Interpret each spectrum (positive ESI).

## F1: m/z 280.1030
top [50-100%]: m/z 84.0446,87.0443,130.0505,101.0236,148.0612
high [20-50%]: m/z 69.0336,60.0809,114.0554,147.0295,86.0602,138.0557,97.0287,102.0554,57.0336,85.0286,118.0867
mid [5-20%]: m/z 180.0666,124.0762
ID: Likely formula C10H17NO8 ([M+H]+, ion C10H18NO8+). Class: Carboxylic acids and derivatives. Confidence 0.95. RT 0.8 min.
Fragment ions: 147.0295 C5H7O5+; 130.0505 C5H8NO3+; 124.0762 C7H10NO+; 118.0867 C5H12NO2+; 114.0554 C5H8NO2+; 102.0554 C4H8NO2+; 101.0236 C4H5O3+; 97.0287 C5H5O2+; 87.0443 C4H7O2+; 86.0602 C4H8NO+; 85.0286 C4H5O2+; 84.0446 C4H6NO+; 69.0336 C4H5O+; 60.0809 C3H10N+; 57.0336 C3H5O+

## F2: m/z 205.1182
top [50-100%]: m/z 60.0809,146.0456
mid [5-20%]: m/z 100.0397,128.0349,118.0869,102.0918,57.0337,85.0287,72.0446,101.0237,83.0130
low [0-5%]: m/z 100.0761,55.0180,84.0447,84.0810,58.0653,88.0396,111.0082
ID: Composition C8H17N2O4+; not identified further. Confidence 0.98. RT 0.8 min.
Fragment ions: 128.0349 C5H6NO3+; 118.0869 C5H12NO2+; 102.0918 C5H12NO+; 101.0237 C4H5O3+; 100.0761 C5H10NO+; 100.0397 C4H6NO2+; 85.0287 C4H5O2+; 83.0130 C4H3O2+; 72.0446 C3H6NO+; 60.0809 C3H10N+; 57.0337 C3H5O+; 55.0180 C3H3O+

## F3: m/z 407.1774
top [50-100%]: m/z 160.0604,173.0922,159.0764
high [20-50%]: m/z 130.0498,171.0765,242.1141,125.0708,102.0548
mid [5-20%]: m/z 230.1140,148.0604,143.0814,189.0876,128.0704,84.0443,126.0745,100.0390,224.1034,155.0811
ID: Likely formula C15H26N4O9 ([M+H]+, ion C15H27N4O9+). Class: Carboxylic acids and derivatives. Confidence 0.95. RT 0.8 min.
Fragment ions: 242.1141 C12H18O5+•; 224.1034 C10H14N3O3+; 173.0922 C7H13N2O3+; 171.0765 C7H11N2O3+; 160.0604 C6H10NO4+; 159.0764 C6H11N2O3+; 155.0811 C7H11N2O2+; 148.0604 C5H10NO4+; 143.0814 C6H11N2O2+; 130.0498 C5H8NO3+; 128.0704 C6H10NO2+; 125.0708 C6H9N2O+; 102.0548 C4H8NO2+; 100.0390 C4H6NO2+; 84.0443 C4H6NO+
Possible structures for C15H26N4O9 [M+H]+ (probability): CNC(=O)CN(CCN(CCN(CC(=O)O)CC(=O)O)CC(=O)O)CC(=O)O 11%; something else 89%

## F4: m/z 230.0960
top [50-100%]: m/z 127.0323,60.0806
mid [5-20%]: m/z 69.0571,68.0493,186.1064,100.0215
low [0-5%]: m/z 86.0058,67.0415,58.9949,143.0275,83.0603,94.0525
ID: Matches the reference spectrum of Ergothioneine. Formula C9H15N3O2S, ion [M+H]+, structure C[N+](C)(C)C(Cc1c[nH]c(=S)[nH]1)C(=O)[O-]. No standard was run, so an isomer is possible. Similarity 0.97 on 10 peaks. RT 0.8 min.
Fragment ions: 186.1064 C8H16N3S+; 143.0275 C5H7N2OS+; 127.0323 C5H7N2S+; 100.0215 C4H6NS+; 86.0058 C3H4NS+; 83.0603 C4H7N2+; 68.0493 C4H6N+; 60.0806 C3H10N+ protonated trimethylamine

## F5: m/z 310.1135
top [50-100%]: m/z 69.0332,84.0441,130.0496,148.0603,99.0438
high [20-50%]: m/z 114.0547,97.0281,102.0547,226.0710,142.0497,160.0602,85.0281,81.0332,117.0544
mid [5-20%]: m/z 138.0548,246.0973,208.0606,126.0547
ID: Likely formula C11H19NO9 ([M+H]+, ion C11H20NO9+). Class: Carboxylic acids and derivatives. Confidence 0.99. RT 0.8 min.
Fragment ions: 246.0973 C10H16NO6+; 226.0710 C10H12NO5+; 208.0606 C10H10NO4+; 160.0602 C6H10NO4+; 148.0603 C5H10NO4+; 142.0497 C6H8NO3+; 138.0548 C7H8NO2+; 130.0496 C5H8NO3+; 126.0547 C6H8NO2+; 117.0544 C5H9O3+; 114.0547 C5H8NO2+; 102.0547 C4H8NO2+; 99.0438 C5H7O2+; 97.0281 C5H5O2+; 85.0281 C4H5O2+; 84.0441 C4H6NO+; 81.0332 C5H5O+; 69.0332 C4H5O+
Possible structures for C11H19NO9 [M+H]+ (probability): O=C(O)CCC(NCC(=O)C(O)C(O)C(O)CO)C(=O)O 35%; something else 65%

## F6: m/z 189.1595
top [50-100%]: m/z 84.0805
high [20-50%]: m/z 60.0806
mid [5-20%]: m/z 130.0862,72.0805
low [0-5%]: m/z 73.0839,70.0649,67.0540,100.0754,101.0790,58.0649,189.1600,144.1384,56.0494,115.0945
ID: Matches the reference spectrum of Nepsilon,nepsilon,nepsilon-trimethyllysine. Formula C9H20N2O2, ion [M+H]+, structure C[N+](C)(C)CCCCC(N)C(=O)[O-]. Class: Carboxylic acids and derivatives. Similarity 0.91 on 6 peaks. RT 0.8 min.
Fragment ions: 189.1600 C9H21N2O2+ (precursor); 144.1384 C8H18NO+; 130.0862 C6H12NO2+; 84.0805 C5H10N+; 67.0540 C5H7+; 60.0806 C3H10N+ protonated trimethylamine; 56.0494 C3H6N+

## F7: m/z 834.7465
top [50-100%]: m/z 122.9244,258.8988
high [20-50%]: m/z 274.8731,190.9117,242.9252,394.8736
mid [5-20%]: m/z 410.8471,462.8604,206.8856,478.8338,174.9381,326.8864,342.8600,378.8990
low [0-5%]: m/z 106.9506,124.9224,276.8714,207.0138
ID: No annotation. RT 0.8 min.

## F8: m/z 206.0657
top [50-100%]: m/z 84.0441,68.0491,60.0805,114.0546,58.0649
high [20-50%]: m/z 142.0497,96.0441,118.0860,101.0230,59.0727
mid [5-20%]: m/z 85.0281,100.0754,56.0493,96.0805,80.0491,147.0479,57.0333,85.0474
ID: Likely formula C7H11NO6 ([M+H]+, ion C7H12NO6+). Confidence 0.96. RT 0.9 min.
Fragment ions: 142.0497 C6H8NO3+; 118.0860 C5H12NO2+; 114.0546 C5H8NO2+; 101.0230 C4H5O3+; 100.0754 C5H10NO+; 96.0441 C5H6NO+; 85.0281 C4H5O2+; 84.0441 C4H6NO+; 80.0491 C5H6N+; 68.0491 C4H6N+; 60.0805 C3H10N+; 58.0649 C3H8N+; 57.0333 C3H5O+; 56.0493 C3H6N+
Possible structures for C7H11NO6 [M+H]+ (probability): 2-(carboxymethylamino)pentanedioic acid, O=C(O)CCC(NCC(=O)O)C(=O)O 49%; something else 51%

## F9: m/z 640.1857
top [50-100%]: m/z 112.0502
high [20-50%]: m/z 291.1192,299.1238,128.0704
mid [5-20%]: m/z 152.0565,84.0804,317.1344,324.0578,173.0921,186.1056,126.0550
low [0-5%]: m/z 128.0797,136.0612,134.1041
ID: Composition C22H35N5O15P+; not identified further. Confidence 0.99. RT 0.9 min.
Fragment ions: 173.0921 C7H13N2O3+; 152.0565 C5H6N5O+; 136.0612 C5H6N5+; 128.0704 C6H10NO2+; 126.0550 C6H8NO2+; 112.0502 C4H6N3O+; 84.0804 C5H10N+

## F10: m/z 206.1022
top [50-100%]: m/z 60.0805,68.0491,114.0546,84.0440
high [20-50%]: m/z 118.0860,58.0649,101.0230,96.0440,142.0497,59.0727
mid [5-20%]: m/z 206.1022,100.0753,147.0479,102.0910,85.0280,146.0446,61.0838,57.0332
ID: Composition C8H16NO5+; not identified further. Confidence 0.96. RT 0.8 min.
Fragment ions: 206.1022 C8H16NO5+ (precursor); 146.0446 C5H8NO4+; 142.0497 C6H8NO3+; 118.0860 C5H12NO2+; 114.0546 C5H8NO2+; 102.0910 C5H12NO+; 101.0230 C4H5O3+; 100.0753 C5H10NO+; 96.0440 C5H6NO+; 85.0280 C4H5O2+; 84.0440 C4H6NO+; 68.0491 C4H6N+; 60.0805 C3H10N+; 58.0649 C3H8N+; 57.0332 C3H5O+

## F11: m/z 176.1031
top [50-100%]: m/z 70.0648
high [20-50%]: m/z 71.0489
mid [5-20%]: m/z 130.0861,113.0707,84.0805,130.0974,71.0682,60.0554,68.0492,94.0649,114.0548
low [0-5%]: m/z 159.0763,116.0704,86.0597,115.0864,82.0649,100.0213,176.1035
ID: Likely formula C6H13N3O3 ([M+H]+, ion C6H14N3O3+). Confidence 0.94. RT 0.8 min.
Fragment ions: 176.1035 C6H14N3O3+ (precursor); 159.0763 C6H11N2O3+; 130.0974 C5H12N3O+; 114.0548 C5H8NO2+; 113.0707 C5H9N2O+; 84.0805 C5H10N+; 71.0489 C4H7O+; 70.0648 C4H8N+; 68.0492 C4H6N+
Possible structures for C6H13N3O3 [M+H]+ (probability): 5-Guanidino-2-hydroxypentanoic acid, N=C(N)NCCCC(O)C(=O)O 21%; Citrulline, NC(=O)NCCCC(N)C(=O)O 14%; something else 65%

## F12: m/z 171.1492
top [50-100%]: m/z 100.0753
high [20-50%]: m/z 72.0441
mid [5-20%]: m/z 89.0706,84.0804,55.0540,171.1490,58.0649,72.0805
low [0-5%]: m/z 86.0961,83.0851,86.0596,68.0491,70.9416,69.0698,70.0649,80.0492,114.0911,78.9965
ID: Composition C9H19N2O+; not identified further. Confidence 0.98. RT 0.7 min.
Fragment ions: 171.1490 C9H19N2O+ (precursor); 100.0753 C5H10NO+; 89.0706 C3H9N2O+; 86.0961 C5H12N+; 84.0804 C5H10N+; 72.0805 C4H10N+; 72.0441 C3H6NO+; 58.0649 C3H8N+; 55.0540 C4H7+

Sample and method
Sample origin: Amycolatopsis japonicum
Acquired on: Orbitrap ID-X
Preparation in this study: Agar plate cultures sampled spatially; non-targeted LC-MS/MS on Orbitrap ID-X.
Genotype: EDDS gene deletion mutant
Setting: agar plate
Project: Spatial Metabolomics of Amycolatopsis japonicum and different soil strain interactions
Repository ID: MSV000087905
